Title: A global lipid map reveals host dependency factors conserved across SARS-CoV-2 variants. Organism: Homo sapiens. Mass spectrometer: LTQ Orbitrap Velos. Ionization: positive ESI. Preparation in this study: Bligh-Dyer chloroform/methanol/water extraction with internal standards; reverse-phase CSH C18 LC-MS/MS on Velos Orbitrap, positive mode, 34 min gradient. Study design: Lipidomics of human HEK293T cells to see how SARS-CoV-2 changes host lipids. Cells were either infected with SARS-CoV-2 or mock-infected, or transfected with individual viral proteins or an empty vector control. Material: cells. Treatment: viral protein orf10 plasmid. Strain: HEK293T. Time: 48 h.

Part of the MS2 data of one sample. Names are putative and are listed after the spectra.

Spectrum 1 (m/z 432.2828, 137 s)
(130.8394, 3%),
(133.0868, 100%) C6H13O3+ (piece *CCOCCOCCO),
(147.0910, 3%),
(164.1384, 3%),
(177.1131, 31%) C8H17O4+ (piece *CCOCCOCCOCCO),
(221.1405, 5%),
(245.8738, 3%),
(347.3383, 3%),
(409.1754, 3%),
(410.2983, 3%),
(415.2577, 13%)
Spectrum 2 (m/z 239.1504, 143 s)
(98.9587, 5%),
(133.0867, 100%) C6H13O3+ (piece *CCOCCOCCO),
(151.0968, 12%) C6H15O4+ (piece *OCCOCCOCCO),
(177.1129, 13%) C8H17O4+ (piece *CCOCCOCCOCCO),
(194.1310, 4%),
(195.1246, 7%)
Spectrum 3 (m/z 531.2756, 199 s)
(91.0545, 78%) C7H7+ benzyl/tropylium,
(135.0790, 6%),
(144.0815, 100%) C10H10N+,
(161.1085, 6%),
(173.1079, 13%) C11H13N2+,
(183.0662, 7%),
(189.1141, 16%),
(201.2380, 6%),
(219.0884, 6%),
(242.8502, 6%),
(264.2694, 7%),
(332.1870, 17%),
(344.1850, 10%),
(360.1949, 52%) C20H22N7+ (piece *N(Cc1cn(Cc2ccccc2)nn1)Cc1cn(Cc2ccccc2)nn1),
(471.7266, 6%),
(503.2649, 24%),
(531.2761, 13%) precursor
Spectrum 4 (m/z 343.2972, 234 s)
(282.2442, 100%) C17H32NO2+,
(343.2963, 14%) precursor
Spectrum 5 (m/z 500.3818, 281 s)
(117.0916, 12%) C6H13O2+,
(133.0866, 100%) C6H13O3+,
(155.9259, 6%),
(177.1127, 28%) C8H17O4+,
(180.9360, 6%),
(201.1865, 19%) C12H25O2+,
(236.8641, 7%),
(245.2123, 6%) C14H29O3+,
(357.3495, 7%),
(374.2014, 6%),
(412.7751, 6%)
Spectrum 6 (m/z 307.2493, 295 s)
(107.0707, 13%) C4H11O3+,
(113.1331, 6%) C8H17+,
(117.0920, 4%),
(133.0867, 100%) C6H13O3+,
(151.0976, 11%) C6H15O4+,
(157.1591, 4%),
(166.8587, 3%),
(177.1132, 17%) C8H17O4+,
(195.1239, 42%) C8H19O5+,
(201.1852, 4%),
(216.7858, 2%),
(285.2834, 2%),
(307.2500, 9%) precursor
Spectrum 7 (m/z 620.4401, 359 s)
(93.9063, 6%),
(116.8580, 6%),
(121.0648, 19%) C8H9O+,
(131.0708, 10%) C6H11O3+,
(133.0866, 100%) C6H13O3+,
(140.0530, 6%),
(147.0808, 16%) C10H11O+,
(163.0984, 6%),
(163.1115, 9%),
(165.0918, 22%) C10H13O2+,
(177.1136, 23%) C8H17O4+,
(209.1177, 16%) C12H17O3+,
(233.1912, 42%) C16H25O+,
(238.9676, 5%),
(259.2067, 6%) C18H27O+,
(277.2173, 78%) C18H29O2+,
(321.2439, 7%) C20H33O3+,
(323.9447, 10%),
(368.3955, 6%),
(394.6964, 6%),
(421.7796, 6%)
Spectrum 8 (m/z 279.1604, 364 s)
(100.8836, 3%),
(119.1617, 3%),
(122.9281, 3%),
(130.1078, 3%),
(149.0241, 100%) C8H5O3+,
(165.1115, 3%),
(188.0870, 3%),
(207.8097, 3%)
Spectrum 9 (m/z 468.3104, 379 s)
(102.1282, 28%) C6H16N+,
(104.1075, 53%) C5H14NO+,
(184.0742, 100%) C5H15NO4P+,
(258.1118, 2%),
(285.2434, 4%),
(450.2995, 10%) C22H45NO6P+,
(468.3105, 28%) precursor
Spectrum 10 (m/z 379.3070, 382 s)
(97.1016, 4%) C7H13+,
(99.1172, 4%),
(117.0909, 4%) C6H13O2+,
(133.0866, 100%) C6H13O3+,
(141.1639, 4%) C10H21+,
(151.0972, 7%) C6H15O4+,
(177.1133, 14%) C8H17O4+,
(185.1902, 3%),
(195.1234, 6%) C8H19O5+,
(239.1496, 16%) C10H23O6+
Spectrum 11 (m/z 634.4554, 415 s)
(94.0210, 2%),
(121.0653, 14%) C8H9O+,
(131.0706, 6%) C6H11O3+,
(133.0865, 100%) C6H13O3+,
(135.0805, 3%),
(147.0813, 8%) C10H11O+,
(149.0970, 8%) C10H13O+,
(163.1122, 5%) C11H15O+,
(165.0915, 25%) C10H13O2+,
(167.1068, 4%) C10H15O2+,
(177.1130, 25%) C8H17O4+,
(186.8369, 2%),
(191.1072, 5%) C12H15O2+,
(193.1234, 4%) C12H17O2+,
(207.1385, 3%),
(209.1185, 9%) C12H17O3+,
(221.1390, 4%) C10H21O5+,
(245.1908, 2%),
(247.2066, 41%) C17H27O+,
(273.2230, 5%) C19H29O+,
(289.2552, 4%),
(291.2330, 64%) C19H31O2+,
(335.2595, 5%) C21H35O3+,
(353.0836, 2%),
(356.0891, 2%),
(359.2092, 2%),
(406.0149, 2%),
(600.2865, 2%)
Spectrum 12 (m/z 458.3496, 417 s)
(98.8655, 5%),
(121.0654, 64%) C8H9O+,
(124.8506, 5%),
(133.0867, 100%),
(147.0816, 9%) C10H11O+,
(149.0974, 8%) C10H13O+,
(165.0920, 80%) C10H13O2+,
(177.1135, 22%),
(184.9191, 5%),
(197.9907, 5%),
(209.1185, 41%) C12H17O3+,
(217.8898, 5%),
(227.1300, 14%),
(247.2073, 31%) C17H27O+,
(256.7991, 5%),
(284.3331, 5%) C19H42N+,
(291.2339, 55%),
(307.1387, 5%),
(315.1818, 92%) C16H27O6+,
(327.8919, 5%),
(337.7625, 4%),
(378.2563, 13%),
(396.2686, 9%),
(399.2933, 6%),
(458.3535, 21%) precursor
Spectrum 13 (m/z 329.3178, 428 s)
(268.2648, 100%) C17H34NO+,
(329.3200, 17%) precursor
Spectrum 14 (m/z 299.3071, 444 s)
(268.2648, 100%) C17H34NO+,
(282.2805, 16%) C18H36NO+,
(299.3071, 73%) precursor
Spectrum 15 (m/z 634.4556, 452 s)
(99.9078, 3%),
(121.0652, 15%) C8H9O+,
(124.0281, 3%),
(131.0715, 7%) C6H11O3+,
(133.0865, 100%) C6H13O3+,
(147.0820, 11%) C10H11O+,
(149.0975, 12%) C10H13O+,
(149.8914, 3%),
(165.0923, 18%) C10H13O2+,
(177.1131, 31%) C8H17O4+,
(184.0751, 9%),
(191.1080, 5%) C12H15O2+,
(205.1958, 3%),
(209.1194, 14%),
(210.9079, 3%),
(220.0179, 5%),
(221.1405, 5%),
(247.2067, 51%) C17H27O+,
(269.9005, 3%),
(281.8766, 3%),
(291.2332, 72%) C19H31O2+,
(309.7078, 3%),
(317.2500, 4%) C21H33O2+,
(335.1497, 3%),
(335.2598, 6%) C21H35O3+,
(405.0188, 3%),
(412.7746, 4%),
(459.3427, 4%),
(486.1717, 3%),
(625.4746, 3%),
(627.8310, 3%)
Spectrum 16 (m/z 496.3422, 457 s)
(104.1075, 52%) C5H14NO+,
(184.0742, 100%) C5H15NO4P+,
(258.1117, 3%),
(313.2752, 3%),
(478.3311, 9%) C24H49NO6P+,
(496.3419, 26%) precursor
Spectrum 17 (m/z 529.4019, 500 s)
(104.1075, 51%) C5H14NO+,
(184.0743, 100%) C9H12O4+•,
(258.1112, 3%),
(511.3918, 9%) C32H51N2O3+,
(529.4038, 24%) precursor
Spectrum 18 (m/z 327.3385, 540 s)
(98.9848, 3%),
(174.9933, 2%),
(296.2964, 57%) C19H38NO+,
(310.3120, 11%) C20H40NO+,
(327.3389, 100%) precursor

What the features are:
1 (432.2828): Nonaethylene glycol, OCCOCCOCCOCCOCCOCCOCCOCCOCCO; C18H38O10, [M+NH4]+. No standard was run. Likely class: Organooxygen compounds.
Ranked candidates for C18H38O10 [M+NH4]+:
Nonaethylene glycol, OCCOCCOCCOCCOCCOCCOCCOCCOCCO: 90%
something else: 10%
2 (239.1504): pentaethylene glycol, OCCOCCOCCOCCOCCO; C10H22O6, [M+H]+. No standard was run. Likely class: Organooxygen compounds.
Ranked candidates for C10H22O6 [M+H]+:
pentaethylene glycol, OCCOCCOCCOCCOCCO: 93%
something else: 7%
3 (531.2756): Level 2: C30H30N10 | [M+H]+ | c1ccc(Cn2cc(CN(Cc3cn(Cc4ccccc4)nn3)Cc3cn(Cc4ccccc4)nn3)nn2)cc1
4 (343.2972): Composition C19H39N2O3+; not identified further.
5 (500.3818): Ion C24H54NO9+, likely [M+NH4]+ of C24H50O9; structure open. Likely class: Organooxygen compounds.
Ranked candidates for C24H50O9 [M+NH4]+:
CCCCCCCCOCCOCCOCCOCCOCCOCCOCCOCCO: 47%
CCCCC(CC)COCCOCCOCCOCCOCCOCCOCCOCCO: 9%
something else: 44%
6 (307.2493): Composition C16H35O5+; not identified further. Likely class: Organooxygen compounds.
7 (620.4401): Ion C32H62NO10+, likely [M+NH4]+ of C32H58O10; structure open. Likely class: Benzene and substituted derivatives.
Ranked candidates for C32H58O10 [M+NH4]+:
Igepal CA, CC(C)(C)CC(C)(C)c1ccc(OCCOCCOCCOCCOCCOCCOCCOCCOCCO)cc1: 44%
CCCCCCCCc1ccc(OCCOCCOCCOCCOCCOCCOCCOCCOCCO)cc1: 14%
something else: 42%
8 (279.1604): Ion C16H23O4+, likely [M+H]+ of C16H22O4; structure open. Likely class: Benzene and substituted derivatives.
Ranked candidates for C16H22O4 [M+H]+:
Dibutyl phthalate, CCCCOC(=O)c1ccccc1C(=O)OCCCC: 35%
Diisobutyl phthalate, CC(C)COC(=O)c1ccccc1C(=O)OCC(C)C: 8%
Octyl hydrogen phthalate, CCCCCCCCOC(=O)c1ccccc1C(=O)O: 6%
MEHP, CCCCC(CC)COC(=O)c1ccccc1C(=O)O: 6%
something else: 45%
9 (468.3104): lysophosphatidylcholine; LPC 14:0; C22H46NO7P; [M+H]+.
10 (379.3070): Composition C20H43O6+; not identified further. Likely class: Organooxygen compounds.
11 (634.4554): [M+NH4]+ of C33H60O10: Nonoxynol-9, CCCCCCCCCc1ccc(OCCOCCOCCOCCOCCOCCOCCOCCOCCO)cc1, or an isomer much like it. Likely class: Phenol ethers.
Ranked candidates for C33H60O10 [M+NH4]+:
Nonoxynol-9, CCCCCCCCCc1ccc(OCCOCCOCCOCCOCCOCCOCCOCCOCCO)cc1: 38%
CCC(C)CC(C)(CC)c1ccc(OCCOCCOCCOCCOCCOCCOCCOCCOCCO)cc1: 6%
CCC(C)CCC(CC)c1ccc(OCCOCCOCCOCCOCCOCCOCCOCCOCCO)cc1: 5%
CCCCCCC(C)(C)c1ccc(OCCOCCOCCOCCOCCOCCOCCOCCOCCO)cc1: 4%
something else: 47%
12 (458.3496): Ion C25H48NO6+, likely [M+NH4]+ of C25H44O6; structure open. Likely class: Benzene and substituted derivatives.
Ranked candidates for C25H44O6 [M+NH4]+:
CCCCCCC(C)(C)c1ccc(OCCOCCOCCOCCOCCO)cc1: 43%
CCCCCCCCCc1ccc(OCCOCCOCCOCCOCCO)cc1: 11%
CCCCCC(C)(CC)c1ccc(OCCOCCOCCOCCOCCO)cc1: 4%
CCC(C)CCC(CC)c1ccc(OCCOCCOCCOCCOCCO)cc1: 4%
something else: 38%
13 (329.3178): Composition C19H41N2O2+; not identified further.
Ranked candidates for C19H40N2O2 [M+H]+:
N,N-dimethyl-3-(tetradecanoylamino)propan-1-amine oxide, CCCCCCCCCCCCCC(=O)NCCC[N+](C)(C)[O-]: 30%
N-[2-(2-hydroxyethylamino)ethyl]pentadecanamide, CCCCCCCCCCCCCCC(=O)NCCNCCO: 3%
something else: 67%
14 (299.3071): Ion C18H39N2O+, likely [M+H]+ of C18H38N2O; structure open.
Ranked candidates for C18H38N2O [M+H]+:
N-[3-(methylamino)propyl]tetradecanamide, CCCCCCCCCCCCCC(=O)NCCCNC: 39%
something else: 61%
15 (634.4556): [M+NH4]+ of C33H60O10: Nonoxynol-9, CCCCCCCCCc1ccc(OCCOCCOCCOCCOCCOCCOCCOCCOCCO)cc1, or an isomer much like it. Likely class: Phenol ethers.
Ranked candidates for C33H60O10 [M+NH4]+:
Nonoxynol-9, CCCCCCCCCc1ccc(OCCOCCOCCOCCOCCOCCOCCOCCOCCO)cc1: 37%
CCC(C)CC(C)(CC)c1ccc(OCCOCCOCCOCCOCCOCCOCCOCCOCCO)cc1: 6%
CCC(C)CCC(CC)c1ccc(OCCOCCOCCOCCOCCOCCOCCOCCOCCO)cc1: 5%
CCCCCCC(C)(C)c1ccc(OCCOCCOCCOCCOCCOCCOCCOCCOCCO)cc1: 4%
something else: 48%
16 (496.3422): lysophosphatidylcholine; LPC 16:0; C24H50NO7P; [M+H]+. The spectrum gives chain length, not branching or attachment site.
17 (529.4019): Precursor ion composition C32H53N2O4+; no structure assigned.
18 (327.3385): Ion C20H43N2O+, likely [M+H]+ of C20H42N2O; structure open.
Ranked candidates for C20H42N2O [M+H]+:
N-[3-(methylamino)propyl]hexadecanamide, CCCCCCCCCCCCCCCC(=O)NCCCNC: 29%
something else: 71%
